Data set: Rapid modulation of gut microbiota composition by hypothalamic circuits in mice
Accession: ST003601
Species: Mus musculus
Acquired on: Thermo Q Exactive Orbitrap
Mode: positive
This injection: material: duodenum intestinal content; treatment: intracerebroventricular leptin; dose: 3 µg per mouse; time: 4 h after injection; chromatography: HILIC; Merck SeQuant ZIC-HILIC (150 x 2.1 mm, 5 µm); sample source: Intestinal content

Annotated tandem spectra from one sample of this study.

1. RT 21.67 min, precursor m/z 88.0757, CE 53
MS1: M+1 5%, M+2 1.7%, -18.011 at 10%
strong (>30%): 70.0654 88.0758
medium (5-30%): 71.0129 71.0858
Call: Ion C4H10NO+, likely [M+H]+ of C4H9NO; structure open.
Peak assignments: m/z 88.0758 C4H10NO+ precursor; m/z 70.0654 C4H8N+ (loss of H2O)
Candidates for C4H9NO [M+H]+, with the chance of each: 2-(1-Aziridinyl)ethanol, OCCN1CC1, p=32%; pyrrolidin-3-ol, OC1CCNC1, p=6%; 3-aminobutan-2-one, CC(=O)C(C)N, p=5%; none of these, p=57%

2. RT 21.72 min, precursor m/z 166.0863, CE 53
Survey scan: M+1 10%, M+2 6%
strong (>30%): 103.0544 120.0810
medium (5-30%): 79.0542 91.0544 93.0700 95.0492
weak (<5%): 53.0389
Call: Putatively Phenylalanine (C9H11NO2, [M+H]+): c1ccc(CC(N)C(=O)O)cc1. (Organic acids and derivatives / Carboxylic acids and derivatives).
Peak assignments: m/z 120.0810 C8H10N+ phenylalanine immonium; m/z 103.0544 C8H7+ (loss of CH5NO2); m/z 95.0492 C6H7O+ (loss of C3H5NO); m/z 93.0700 C7H9+ (piece *Cc1ccccc1); m/z 91.0544 C7H7+ benzyl/tropylium; m/z 79.0542 C6H7+ (piece *c1ccccc1); m/z 53.0389 C4H5+

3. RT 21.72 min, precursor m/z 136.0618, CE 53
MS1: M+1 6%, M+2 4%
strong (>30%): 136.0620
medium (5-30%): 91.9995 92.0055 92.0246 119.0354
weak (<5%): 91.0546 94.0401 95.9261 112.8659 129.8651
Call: Ion formula C5H6N5+; adduct and structure open.
Peak assignments: m/z 136.0620 C5H6N5+ precursor; m/z 119.0354 C5H3N4+ (loss of NH3); m/z 94.0401 C4H4N3+ (loss of CH2N2); m/z 92.0246 C4H2N3+ (loss of CH4N2)

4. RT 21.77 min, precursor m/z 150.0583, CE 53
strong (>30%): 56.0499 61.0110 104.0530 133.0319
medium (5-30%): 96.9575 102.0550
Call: C5H11NO2S, seen as [M+H]+. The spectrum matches Methionine, C(CC(N)C(=O)O)SC (MSI level 2). Compound class: Organic acids and derivatives > Carboxylic acids and derivatives.
Peak assignments: m/z 133.0319 C5H9O2S+ (loss of NH3); m/z 104.0530 C4H10NS+ (loss of CH2O2); m/z 102.0550 C4H8NO2+ (loss of CH4S); m/z 61.0110 C2H5S+ (loss of C3H7NO2); m/z 56.0499 C3H6N+ (loss of C2H6O2S)

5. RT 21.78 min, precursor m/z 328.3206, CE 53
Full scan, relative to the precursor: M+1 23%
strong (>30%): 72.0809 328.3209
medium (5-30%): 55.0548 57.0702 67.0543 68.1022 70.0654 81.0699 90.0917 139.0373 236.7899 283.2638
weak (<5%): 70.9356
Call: Ion C20H42NO2+, likely [M+H]+ of C20H41NO2; structure open. Class: Fatty Acyls.
Peak assignments: m/z 328.3209 C20H42NO2+ precursor; m/z 283.2638 C18H35O2+ (loss of C2H7N); m/z 90.0917 C4H12NO+; m/z 81.0699 C6H9+; m/z 72.0809 C4H10N+; m/z 70.0654 C4H8N+; m/z 67.0543 C5H7+; m/z 57.0702 C4H9+; m/z 55.0548 C4H7+
Candidates for C20H41NO2 [M+H]+, with the chance of each: 2-(dimethylamino)ethyl hexadecanoate, CCCCCCCCCCCCCCCC(=O)OCCN(C)C, p=16%; 1-(dimethylamino)ethyl hexadecanoate, CCCCCCCCCCCCCCCC(=O)OC(C)N(C)C, p=9%; none of these, p=75%

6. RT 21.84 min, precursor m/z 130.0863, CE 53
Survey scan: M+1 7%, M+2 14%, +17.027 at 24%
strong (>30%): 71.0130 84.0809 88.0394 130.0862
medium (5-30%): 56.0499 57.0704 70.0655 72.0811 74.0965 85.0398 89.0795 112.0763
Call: Ion formula C6H12NO2+; adduct and structure open. Class: Carboxylic acids and derivatives.
Peak assignments: m/z 130.0862 C6H12NO2+ precursor; m/z 112.0763 C6H10NO+ (loss of H2O); m/z 88.0394 C3H6NO2+ (loss of C3H6); m/z 84.0809 C5H10N+ (loss of CH2O2); m/z 74.0965 C4H12N+ (loss of C2O2); m/z 72.0811 C4H10N+ (loss of C2H2O2); m/z 71.0130 C3H3O2+ (loss of C3H9N); m/z 70.0655 C4H8N+ (loss of C2H4O2); m/z 57.0704 C4H9+ (loss of C2H3NO2); m/z 56.0499 C3H6N+ (loss of C3H6O2)

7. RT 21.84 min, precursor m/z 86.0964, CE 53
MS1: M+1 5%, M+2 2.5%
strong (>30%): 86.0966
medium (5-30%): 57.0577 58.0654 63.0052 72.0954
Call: Ion formula C5H12N+; adduct and structure open.
Peak assignments: m/z 86.0966 C5H12N+ precursor; m/z 58.0654 C3H8N+ (loss of C2H4)

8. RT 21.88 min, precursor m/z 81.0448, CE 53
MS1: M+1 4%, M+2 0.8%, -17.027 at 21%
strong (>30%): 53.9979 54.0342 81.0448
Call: Ion formula C4H5N2+; adduct and structure open.
Peak assignments: m/z 81.0448 C4H5N2+ precursor; m/z 54.0342 C3H4N+ (loss of HCN)
Candidates for C4H4N2 [M+H]+, with the chance of each: Pyrimidine, c1cncnc1, p=7%; Pyrazine, c1cnccn1, p=7%; none of these, p=86%

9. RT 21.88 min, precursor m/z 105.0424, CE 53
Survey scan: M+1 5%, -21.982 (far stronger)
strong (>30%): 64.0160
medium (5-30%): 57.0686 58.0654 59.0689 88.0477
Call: Ion formula C4H6N2Na+; adduct and structure open. This ion alone may not settle the call.
Peak assignments: m/z 64.0160 C2H3NNa+ (loss of C2H3N)

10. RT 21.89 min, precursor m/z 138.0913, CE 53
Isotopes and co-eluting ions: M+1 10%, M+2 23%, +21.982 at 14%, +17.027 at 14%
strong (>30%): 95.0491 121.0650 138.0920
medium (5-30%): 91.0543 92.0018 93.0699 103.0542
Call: Ion formula C8H12NO+; adduct and structure open. Class: Benzene and substituted derivatives.
Peak assignments: m/z 138.0920 C8H12NO+ precursor; m/z 121.0650 C8H9O+ (loss of NH3); m/z 103.0542 C8H7+ (loss of H2O + NH3); m/z 95.0491 C6H7O+ (loss of C2H5N); m/z 93.0699 C7H9+ (loss of CH3NO); m/z 91.0543 C7H7+ (loss of CH5NO)

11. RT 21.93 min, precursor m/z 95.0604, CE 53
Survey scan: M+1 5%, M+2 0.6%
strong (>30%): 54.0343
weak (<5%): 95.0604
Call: Ion formula C5H7N2+; adduct and structure open.
Peak assignments: m/z 95.0604 C5H7N2+ precursor; m/z 54.0343 C3H4N+ (loss of C2H3N)

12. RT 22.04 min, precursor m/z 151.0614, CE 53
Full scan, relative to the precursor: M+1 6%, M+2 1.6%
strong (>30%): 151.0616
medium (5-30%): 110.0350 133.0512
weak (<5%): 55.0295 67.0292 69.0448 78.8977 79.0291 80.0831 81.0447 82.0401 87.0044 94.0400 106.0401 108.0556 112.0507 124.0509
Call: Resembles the [M+H]+ spectrum of Hypoxanthine (O=c1[nH]cnc2[nH]cnc12, m/z 137.0458); the precursor differs by +CH2. Formula C6H6N4O, [M+H]+. The link is tentative.
Peak assignments: m/z 151.0616 C6H7N4O+ precursor; m/z 133.0512 C6H5N4+ (loss of H2O); m/z 124.0509 C5H6N3O+ (loss of HCN); m/z 110.0350 C4H4N3O+ (loss of C2H3N); m/z 108.0556 C5H6N3+ (loss of HNCO); m/z 106.0401 C5H4N3+ (loss of CH3NO); m/z 94.0400 C4H4N3+ (loss of C2H3NO); m/z 82.0401 C3H4N3+ (loss of C3H3NO); m/z 81.0447 C4H5N2+ (loss of C2H2N2O); m/z 79.0291 C4H3N2+ (loss of C2H4N2O); m/z 69.0448 C3H5N2+ (loss of C3H2N2O); m/z 67.0292 C3H3N2+ (loss of C3H4N2O); m/z 55.0295 C2H3N2+ (loss of C4H4N2O)

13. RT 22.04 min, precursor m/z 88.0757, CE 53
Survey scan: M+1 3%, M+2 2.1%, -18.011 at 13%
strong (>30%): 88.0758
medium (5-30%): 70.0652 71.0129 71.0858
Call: Ion C4H10NO+, likely [M+H]+ of C4H9NO; structure open.
Peak assignments: m/z 88.0758 C4H10NO+ precursor; m/z 70.0652 C4H8N+ (loss of H2O)
Candidates for C4H9NO [M+H]+, with the chance of each: 2-(1-Aziridinyl)ethanol, OCCN1CC1, p=32%; pyrrolidin-3-ol, OC1CCNC1, p=6%; 3-aminobutan-2-one, CC(=O)C(C)N, p=5%; none of these, p=57%

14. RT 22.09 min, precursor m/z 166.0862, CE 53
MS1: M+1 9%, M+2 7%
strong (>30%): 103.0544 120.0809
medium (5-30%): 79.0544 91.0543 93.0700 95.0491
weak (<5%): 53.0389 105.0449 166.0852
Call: Phenylalanine, C9H11NO2, [M+H]+, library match (level 2). SMILES NC(Cc1ccccc1)C(=O)O. Class: Organic acids and derivatives / Carboxylic acids and derivatives.
Peak assignments: m/z 166.0852 C9H12NO2+ precursor; m/z 120.0809 C8H10N+ phenylalanine immonium; m/z 103.0544 C8H7+ (loss of CH5NO2); m/z 95.0491 C6H7O+ (loss of C3H5NO); m/z 93.0700 C7H9+ (piece *Cc1ccccc1); m/z 91.0543 C7H7+ benzyl/tropylium; m/z 79.0544 C6H7+ (piece *c1ccccc1); m/z 53.0389 C4H5+

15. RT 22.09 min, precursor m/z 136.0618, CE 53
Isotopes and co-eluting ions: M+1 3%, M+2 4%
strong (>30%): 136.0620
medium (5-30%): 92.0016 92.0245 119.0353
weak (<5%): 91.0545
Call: Ion formula C5H6N5+; adduct and structure open. Class: Imidazopyrimidines.
Peak assignments: m/z 136.0620 C5H6N5+ precursor; m/z 119.0353 C5H3N4+ (loss of NH3); m/z 92.0245 C4H2N3+ (loss of CH4N2)

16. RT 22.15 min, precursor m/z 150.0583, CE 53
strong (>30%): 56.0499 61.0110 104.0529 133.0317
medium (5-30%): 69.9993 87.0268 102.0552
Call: Level 2: Methionine | C5H11NO2S | [M+H]+ | CSCCC(N)C(=O)O. Class: Carboxylic acids and derivatives.
Peak assignments: m/z 133.0317 C5H9O2S+ (loss of NH3); m/z 104.0529 C4H10NS+ (loss of CH2O2); m/z 102.0552 C4H8NO2+ (loss of CH4S); m/z 87.0268 C4H7S+ (loss of CH5NO2); m/z 61.0110 C2H5S+ (loss of C3H7NO2); m/z 56.0499 C3H6N+ (loss of C2H6O2S)

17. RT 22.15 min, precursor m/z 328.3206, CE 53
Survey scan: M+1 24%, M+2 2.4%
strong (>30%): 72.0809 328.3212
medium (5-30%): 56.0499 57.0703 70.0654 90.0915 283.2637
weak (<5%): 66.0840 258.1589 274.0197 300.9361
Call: Ion C20H42NO2+, likely [M+H]+ of C20H41NO2; structure open. Class: Fatty Acyls.
Peak assignments: m/z 328.3212 C20H42NO2+ precursor; m/z 283.2637 C18H35O2+ (loss of C2H7N); m/z 90.0915 C4H12NO+; m/z 72.0809 C4H10N+; m/z 70.0654 C4H8N+; m/z 57.0703 C4H9+; m/z 56.0499 C3H6N+
Candidates for C20H41NO2 [M+H]+, with the chance of each: 2-(dimethylamino)ethyl hexadecanoate, CCCCCCCCCCCCCCCC(=O)OCCN(C)C, p=16%; 1-(dimethylamino)ethyl hexadecanoate, CCCCCCCCCCCCCCCC(=O)OC(C)N(C)C, p=9%; none of these, p=75%

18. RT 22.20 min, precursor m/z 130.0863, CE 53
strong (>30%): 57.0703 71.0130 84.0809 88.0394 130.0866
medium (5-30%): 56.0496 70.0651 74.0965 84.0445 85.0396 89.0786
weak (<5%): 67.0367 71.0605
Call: Ion C6H12NO2+, likely [M+H]+ of C6H11NO2; structure open. Class: Carboxylic acids and derivatives.
Peak assignments: m/z 130.0866 C6H12NO2+ precursor; m/z 88.0394 C3H6NO2+ (loss of C3H6); m/z 84.0809 C5H10N+ (loss of CH2O2); m/z 84.0445 C4H6NO+ (loss of C2H6O); m/z 74.0965 C4H12N+ (loss of C2O2); m/z 71.0130 C3H3O2+ (loss of C3H9N); m/z 70.0651 C4H8N+ (loss of C2H4O2); m/z 57.0703 C4H9+ (loss of C2H3NO2); m/z 56.0496 C3H6N+ (loss of C3H6O2)
Candidates for C6H11NO2 [M+H]+, with the chance of each: Pipecolic acid, O=C(O)C1CCCCN1, p=34%; 2-iminohexanoic acid, CCCCC(=N)C(=O)O, p=4%; none of these, p=62%

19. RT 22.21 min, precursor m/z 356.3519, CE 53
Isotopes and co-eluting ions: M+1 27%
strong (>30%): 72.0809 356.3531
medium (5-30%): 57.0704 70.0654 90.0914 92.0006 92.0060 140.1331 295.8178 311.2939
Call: Ion C22H46NO2+, likely [M+H]+ of C22H45NO2; structure open. Class: Fatty Acyls.
Peak assignments: m/z 356.3531 C22H46NO2+ precursor; m/z 311.2939 C20H39O2+ (loss of C2H7N); m/z 90.0914 C4H12NO+; m/z 72.0809 C4H10N+; m/z 70.0654 C4H8N+; m/z 57.0704 C4H9+
Candidates for C22H45NO2 [M+H]+, with the chance of each: 2-(dimethylamino)ethyl octadecanoate, CCCCCCCCCCCCCCCCCC(=O)OCCN(C)C, p=28%; 1-(dimethylamino)ethyl octadecanoate, CCCCCCCCCCCCCCCCCC(=O)OC(C)N(C)C, p=4%; none of these, p=68%

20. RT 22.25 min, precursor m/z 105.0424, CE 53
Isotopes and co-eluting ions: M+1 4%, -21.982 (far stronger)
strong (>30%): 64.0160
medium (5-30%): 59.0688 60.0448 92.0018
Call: Ion formula C4H6N2Na+; adduct and structure open. This ion alone may not settle the call.
Peak assignments: m/z 64.0160 C2H3NNa+ (loss of C2H3N)

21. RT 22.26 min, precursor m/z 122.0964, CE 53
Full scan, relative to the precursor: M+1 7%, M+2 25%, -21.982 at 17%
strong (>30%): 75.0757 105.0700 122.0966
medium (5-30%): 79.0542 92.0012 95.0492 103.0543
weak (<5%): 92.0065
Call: Ion formula C8H12N+; adduct and structure open.
Peak assignments: m/z 122.0966 C8H12N+ precursor; m/z 105.0700 C8H9+ (loss of NH3); m/z 79.0542 C6H7+ (loss of C2H5N)

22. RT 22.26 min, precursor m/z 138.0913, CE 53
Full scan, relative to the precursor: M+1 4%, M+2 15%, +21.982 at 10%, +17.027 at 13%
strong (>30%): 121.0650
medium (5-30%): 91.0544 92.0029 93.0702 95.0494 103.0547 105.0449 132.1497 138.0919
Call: Ion formula C8H12NO+; adduct and structure open. Class: Benzene and substituted derivatives.
Peak assignments: m/z 138.0919 C8H12NO+ precursor; m/z 121.0650 C8H9O+ (loss of NH3); m/z 103.0547 C8H7+ (loss of H2O + NH3); m/z 95.0494 C6H7O+ (loss of C2H5N); m/z 93.0702 C7H9+ (loss of CH3NO); m/z 91.0544 C7H7+ (loss of CH5NO)
